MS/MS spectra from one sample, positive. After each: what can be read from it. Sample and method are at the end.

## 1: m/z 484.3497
{"ms2": [[96.0813, 0.10, "C6H10N+"], [114.0917, 1.00, "C6H12NO+"], [128.0709, 0.10, "C6H10NO2+"], [131.1180, 0.09, "C6H15N2O+"], [209.1651, 0.09, "C12H21N2O+"], [227.1755, 0.46, "C12H23N2O2+"], [244.2017, 0.10, "C12H26N3O2+"], [340.2594, 0.49, "C18H34N3O3+ (C6H12N2O2 lost)"], [357.2861, 0.11, "C18H37N4O3+ (C6H9NO2 lost)"], [467.3236, 0.09, "C24H43N4O5+ (NH3 lost)"]]}
Best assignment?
Ion C24H46N5O5+, likely [M+H]+ of C24H45N5O5; structure open. Estimated probability 0.92. RT = 3.2 min.
Chance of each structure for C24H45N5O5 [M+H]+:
- 0.19 NC(=O)CCCCCNC(=O)CCCCCNC(=O)CCCCCNC(=O)CCCCC(N)=O (in silico)
- 0.81 something else

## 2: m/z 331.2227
{"ms2": [[86.0606, 1.00, "C4H8NO+"], [86.0969, 0.91, "C5H12N+"], [101.0601, 0.51, "C5H9O2+"], [150.0914, 0.54, "C9H12NO+ (C7H19NO4 lost)"], [168.1383, 0.33, "C10H18NO+ (C6H13NO4 lost)"], [178.0863, 0.91, "C10H12NO2+ (C6H19NO3 lost)"], [186.1489, 0.31, "C10H20NO2+ (C6H11NO3 lost)"], [196.1332, 0.57, "C11H18NO2+ (C5H13NO3 lost)"], [214.1438, 0.98, "C11H20NO3+ (C5H11NO2 lost)"], [228.1232, 0.40, "C11H18NO4+ (C5H13NO lost)"]]}
Best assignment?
Ion C16H31N2O5+, likely [M+H]+ of C16H30N2O5; structure open. Estimated probability 0.82. RT = 3.2 min

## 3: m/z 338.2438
{"ms2": [[74.0971, 0.25, "C4H12N+"], [95.0496, 0.32, "C6H7O+"], [96.0812, 1.00, "C6H10N+"], [112.0760, 0.25, "C6H10NO+"], [114.0917, 0.98, "C6H12NO+"], [207.1493, 0.37, "C12H19N2O+ (C6H13NO2 lost)"], [208.1332, 0.68, "C12H18NO2+ (C6H14N2O lost)"], [227.1752, 0.23, "C12H23N2O2+ (C6H9NO lost)"], [320.2329, 0.30], [338.2429, 0.72, "C18H32N3O3+ precursor"]]}
Annotation?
The ion is C18H32N3O3+. Estimated probability 1.00. RT = 3.3 min

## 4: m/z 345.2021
{"ms2": [[69.0705, 0.07, "C5H9+"], [96.0812, 0.05, "C6H10N+"], [100.0399, 0.05, "C4H6NO2+"], [100.0761, 0.08, "C5H10NO+"], [104.1073, 0.06, "C5H14NO+"], [114.0917, 1.00, "C6H12NO+"], [132.1021, 0.08, "C6H14NO2+"], [200.1646, 0.20, "C11H22NO2+ (C5H7NO4 lost)"], [228.1595, 0.49, "C12H22NO3+ (C4H7NO3 lost)"], [327.1922, 0.07, "C16H27N2O5+ (H2O lost)"]]}
What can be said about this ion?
Ion C16H29N2O6+, likely [M+H]+ of C16H28N2O6; structure open. Estimated probability 0.97. RT = 3.3 min.
Chance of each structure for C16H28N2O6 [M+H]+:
- 0.14 O=C(O)CCCCCNC(=O)CCCCCNC(=O)CCC(=O)O (in silico)
- 0.13 O=C(O)CCCCCNC(=O)CCC(=O)NCCCCCC(=O)O
- 0.73 something else

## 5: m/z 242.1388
{"ms2": [[69.0705, 0.36, "C5H9+ (C7H11NO4 lost)"], [79.0548, 0.82, "C6H7+ (C6H13NO4 lost)"], [96.0812, 0.35, "C6H10N+ (C6H10O4 lost)"], [97.0653, 0.61, "C6H9O+ (C6H11NO3 lost)"], [100.0761, 0.28, "C5H10NO+ (C7H10O3 lost)"], [114.0916, 1.00, "C6H12NO+ (C6H8O3 lost)"], [182.1176, 0.28, "C10H16NO2+ (C2H4O2 lost)"], [196.1337, 0.38, "C11H18NO2+ (CH2O2 lost)"], [224.1280, 0.74, "C12H18NO3+ (H2O lost)"], [242.1387, 0.40, "C12H20NO4+ precursor"]]}
Best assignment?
The ion is C12H20NO4+. Estimated probability 1.00. RT = 3.3 min

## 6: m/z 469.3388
{"ms2": [[74.0970, 0.40, "C4H12N+"], [100.1124, 0.36, "C6H14N+"], [114.0916, 0.31, "C6H12NO+"], [152.1071, 0.26, "C9H14NO+"], [194.1174, 0.62, "C11H16NO2+"], [226.1441, 0.44, "C12H20NO3+"], [324.2654, 0.27, "C18H34N3O2+ (C6H11NO3 lost)"], [433.3167, 0.35], [451.3282, 1.00, "C24H43N4O4+ (H2O lost)"], [469.3390, 0.40, "C24H45N4O5+ precursor"]]}
Identity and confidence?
Ion C24H45N4O5+, likely [M+H]+ of C24H44N4O5; structure open. Estimated probability 0.71. RT = 3.3 min

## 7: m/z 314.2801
{"ms2": [[83.0861, 0.06, "C6H11+"], [88.1126, 0.08, "C5H14N+"], [100.1125, 1.00, "C6H14N+"], [117.1388, 0.05, "C6H17N2+ (C11H19NO2 lost)"], [170.1539, 0.48, "C10H20NO+ (C7H16N2O lost)"], [198.1488, 0.69, "C11H20NO2+ (C6H16N2 lost)"], [209.1648, 0.23], [227.1753, 0.13, "C12H23N2O2+ (C5H13N lost)"], [296.2694, 0.05], [314.2799, 0.93, "C17H36N3O2+ precursor"]]}
What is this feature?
Ion C17H36N3O2+, likely [M+H]+ of C17H35N3O2; structure open. Estimated probability 0.98. RT = 3.3 min.
Chance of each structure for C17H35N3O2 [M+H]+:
- 0.20 CCCCCNC(=O)CCCCC(=O)NCCCCCCN (in silico)
- 0.80 something else

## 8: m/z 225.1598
{"ms2": [[69.0705, 0.10, "C5H9+ (C7H12N2O2 lost)"], [95.0496, 0.66, "C6H7O+ (C6H14N2O lost)"], [96.0812, 0.91, "C6H10N+ (C6H11NO2 lost)"], [112.0760, 0.08, "C6H10NO+ (C6H11NO lost)"], [114.0916, 0.28, "C6H12NO+ (C6H9NO lost)"], [149.0598, 0.12], [190.1227, 0.10, "C12H16NO+ (H2O + NH3 lost)"], [191.1068, 0.10], [208.1332, 1.00, "C12H18NO2+ (NH3 lost)"], [225.1598, 0.22, "C12H21N2O2+ precursor"]]}
Best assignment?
The ion is C12H21N2O2+. Estimated probability 0.99. RT = 3.3 min

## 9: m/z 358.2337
{"ms2": [[83.0861, 0.14, "C6H11+"], [100.0398, 0.33, "C4H6NO2+"], [100.1125, 0.18, "C6H14N+"], [115.0393, 0.17, "C5H7O3+"], [128.0710, 0.09, "C6H10NO2+"], [182.1178, 1.00, "C10H16NO2+ (C7H16N2O3 lost)"], [210.1491, 0.22, "C12H20NO2+ (C5H12N2O3 lost)"], [214.1440, 0.31, "C11H20NO3+ (C6H12N2O2 lost)"], [231.1706, 0.11, "C11H23N2O3+ (C6H9NO2 lost)"], [309.1809, 0.21, "C16H25N2O4+ (CH7NO lost)"]]}
Best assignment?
The ion is C17H32N3O5+. Estimated probability 1.00. RT = 3.3 min

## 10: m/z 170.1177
{"ms2": [[55.0550, 0.45, "C4H7+ (C5H9NO2 lost)"], [67.0549, 0.25, "C5H7+ (C4H9NO2 lost)"], [79.0548, 0.38, "C6H7+ (C3H9NO2 lost)"], [83.0861, 0.80, "C6H11+ (C3H5NO2 lost)"], [97.1016, 1.00, "C7H13+ (C2H3NO2 lost)"], [107.0859, 0.71, "C8H11+ (CH5NO2 lost)"], [124.1123, 0.38, "C8H14N+ (CH2O2 lost)"], [125.0963, 0.72, "C8H13O+ (CH3NO lost)"], [135.0806, 0.29, "C9H11O+ (H2O + NH3 lost)"], [170.1178, 0.40, "C9H16NO2+ precursor"]]}
What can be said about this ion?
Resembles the [M+H-H2O]+ spectrum of Azelaic acid (O=C(O)CCCCCCCC(=O)O, m/z 171.1016); the precursor differs by +HN -O. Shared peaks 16, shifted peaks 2. That gives C9H16NO2+. The scaffold is a hypothesis. RT = 3.3 min

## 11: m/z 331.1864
{"ms2": [[83.0861, 0.29, "C6H11+"], [100.0397, 0.67, "C4H6NO2+"], [100.1125, 0.20, "C6H14N+"], [114.0916, 0.29, "C6H12NO+"], [115.0392, 0.25, "C5H7O3+"], [182.1177, 1.00, "C10H16NO2+ (C5H11NO4 lost)"], [199.1446, 0.17, "C10H19N2O2+ (C5H8O4 lost)"], [200.1286, 0.16, "C10H18NO3+ (C5H9NO3 lost)"], [281.1498, 0.39, "C14H21N2O4+ (CH6O2 lost)"], [299.1608, 0.14, "C14H23N2O5+ (CH4O lost)"]]}
Identity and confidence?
Ion C15H27N2O6+, likely [M+H]+ of C15H26N2O6; structure open. Estimated probability 0.96. RT = 3.4 min

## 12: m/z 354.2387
{"ms2": [[74.0971, 0.07, "C4H12N+"], [83.0497, 0.05, "C5H7O+"], [96.0812, 0.09, "C6H10N+"], [114.0916, 1.00, "C6H12NO+"], [131.1180, 0.08, "C6H15N2O+"], [206.1176, 0.10, "C12H16NO2+ (C6H16N2O2 lost)"], [224.1281, 0.29, "C12H18NO3+ (C6H14N2O lost)"], [227.1754, 0.06, "C12H23N2O2+ (C6H9NO2 lost)"], [336.2275, 0.07], [354.2388, 0.24, "C18H32N3O4+ precursor"]]}
Best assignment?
The ion is C18H32N3O4+. Estimated probability 0.99. RT = 3.4 min

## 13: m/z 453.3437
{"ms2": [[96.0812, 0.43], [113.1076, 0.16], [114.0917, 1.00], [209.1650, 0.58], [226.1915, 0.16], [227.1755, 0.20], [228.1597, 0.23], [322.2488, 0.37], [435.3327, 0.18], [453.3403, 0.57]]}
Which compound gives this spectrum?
No confident match or formula. RT = 3.4 min

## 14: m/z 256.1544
{"ms2": [[69.0705, 0.36, "C5H9+ (C8H13NO4 lost)"], [96.0812, 0.64, "C6H10N+ (C7H12O4 lost)"], [97.0652, 0.09, "C6H9O+ (C7H13NO3 lost)"], [114.0916, 1.00, "C6H12NO+ (C7H10O3 lost)"], [129.0911, 0.20, "C7H13O2+ (C6H9NO2 lost)"], [178.1227, 0.15, "C11H16NO+ (C2H6O3 lost)"], [180.1383, 0.04, "C11H18NO+ (C2H4O3 lost)"], [206.1176, 0.23, "C12H16NO2+ (CH6O2 lost)"], [224.1281, 0.16, "C12H18NO3+ (CH4O lost)"], [228.1594, 0.33, "C12H22NO3+ (CO lost)"]]}
What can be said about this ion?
The ion is C13H22NO4+. Likely class: Fatty Acyls. Estimated probability 1.00. RT = 3.4 min

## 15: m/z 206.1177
{"ms2": [[69.0706, 0.05, "C5H9+ (C7H7NO2 lost)"], [79.0547, 0.03], [95.0494, 0.03], [96.0812, 0.94, "C6H10N+ (C6H6O2 lost)"], [110.0602, 0.04], [178.1227, 0.79, "C11H16NO+ (CO lost)"], [206.1176, 1.00, "C12H16NO2+ precursor"]]}
What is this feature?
The ion is C12H16NO2+. Estimated probability 0.99. RT = 3.4 min

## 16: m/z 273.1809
{"ms2": [[69.0706, 0.17, "C5H9+"], [96.0813, 0.55, "C6H10N+ (C7H15NO4 lost)"], [100.0761, 0.14, "C5H10NO+ (C8H15NO3 lost)"], [114.0917, 1.00, "C6H12NO+ (C7H13NO3 lost)"], [128.0708, 0.15, "C6H10NO2+ (C7H15NO2 lost)"], [129.0912, 0.28, "C7H13O2+ (C6H12N2O2 lost)"], [206.1178, 0.33, "C12H16NO2+ (CH9NO2 lost)"], [224.1282, 0.50, "C12H18NO3+ (CH7NO lost)"], [228.1596, 0.35, "C12H22NO3+ (CH3NO lost)"], [256.1544, 0.30, "C13H22NO4+ (NH3 lost)"]]}
Best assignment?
The ion is C13H25N2O4+. Likely class: Fatty Acyls. Estimated probability 1.00. RT = 3.5 min

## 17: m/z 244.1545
{"ms2": [[83.0497, 0.07, "C5H7O+ (C7H15NO3 lost)"], [84.0813, 0.52, "C5H10N+ (C7H12O4 lost)"], [85.0653, 1.00, "C5H9O+ (C7H13NO3 lost)"], [100.0761, 0.23, "C5H10NO+ (C7H12O3 lost)"], [100.1125, 0.10, "C6H14N+ (C6H8O4 lost)"], [102.0918, 0.12, "C5H12NO+ (C7H10O3 lost)"], [111.0444, 0.29, "C6H7O2+ (C6H15NO2 lost)"], [115.0757, 0.15, "C6H11O2+ (C6H11NO2 lost)"], [184.1334, 0.21, "C10H18NO2+ (C2H4O2 lost)"], [212.1282, 0.54, "C11H18NO3+ (CH4O lost)"]]}
Which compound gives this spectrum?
The ion is C12H22NO4+. Estimated probability 1.00. RT = 3.5 min

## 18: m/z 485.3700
{"ms2": [[83.0861, 0.09, "C6H11+"], [100.1125, 1.00, "C6H14N+"], [182.1541, 0.16, "C11H20NO+"], [209.1649, 0.26, "C12H21N2O+"], [210.1490, 0.51, "C12H20NO2+"], [227.1756, 0.11, "C12H23N2O2+"], [242.1756, 0.07, "C13H24NO3+"], [259.2021, 0.09, "C13H27N2O3+"], [453.3429, 0.07], [485.3700, 0.98, "C25H49N4O5+ precursor"]]}
Best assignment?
Ion C25H49N4O5+, likely [M+H]+ of C25H48N4O5; structure open. Estimated probability 1.00. RT = 3.5 min

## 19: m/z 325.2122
{"ms2": [[98.0605, 0.12, "C5H8NO+"], [110.0604, 0.12, "C6H8NO+"], [114.0916, 0.37, "C6H12NO+"], [132.1021, 0.15, "C6H14NO2+ (C11H15NO2 lost)"], [152.1070, 1.00, "C9H14NO+ (C8H15NO3 lost)"], [166.1228, 0.06, "C10H16NO+ (C7H13NO3 lost)"], [176.1071, 0.29, "C11H14NO+ (C6H15NO3 lost)"], [193.1336, 0.12, "C11H17N2O+ (C6H12O3 lost)"], [194.1176, 0.93, "C11H16NO2+ (C6H13NO2 lost)"], [325.2122, 0.07, "C17H29N2O4+ precursor"]]}
Best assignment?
The ion is C17H29N2O4+. Estimated probability 0.99. RT = 3.5 min

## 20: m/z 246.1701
{"ms2": [[55.0549, 0.08, "C4H7+ (C8H17NO4 lost)"], [69.0705, 0.21, "C5H9+ (C7H15NO4 lost)"], [97.0653, 0.07, "C6H9O+ (C6H15NO3 lost)"], [101.0602, 0.09, "C5H9O2+ (C7H15NO2 lost)"], [114.0916, 1.00, "C6H12NO+ (C6H12O3 lost)"], [129.0912, 0.20, "C7H13O2+ (C5H11NO2 lost)"], [146.1176, 0.46, "C7H16NO2+ (C5H8O2 lost)"], [214.1438, 0.11, "C11H20NO3+ (CH4O lost)"], [228.1595, 0.33, "C12H22NO3+ (H2O lost)"], [246.1691, 0.06, "C12H24NO4+ precursor"]]}
What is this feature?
The ion is C12H24NO4+. Estimated probability 1.00. RT = 3.6 min

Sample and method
Source given for the study: environmental samples
Mass spectrometer: Q Exactive HF
Preparation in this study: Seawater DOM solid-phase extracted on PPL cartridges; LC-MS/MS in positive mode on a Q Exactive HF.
This injection: method: LC-MS/MS positive mode, Q Exactive HF; setting: incubation experiment E1; material: seawater dissolved organic matter; extract: PPL solid-phase extraction
Data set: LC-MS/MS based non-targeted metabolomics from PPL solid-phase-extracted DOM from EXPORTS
Keywords: DOM, LC-MS/MS
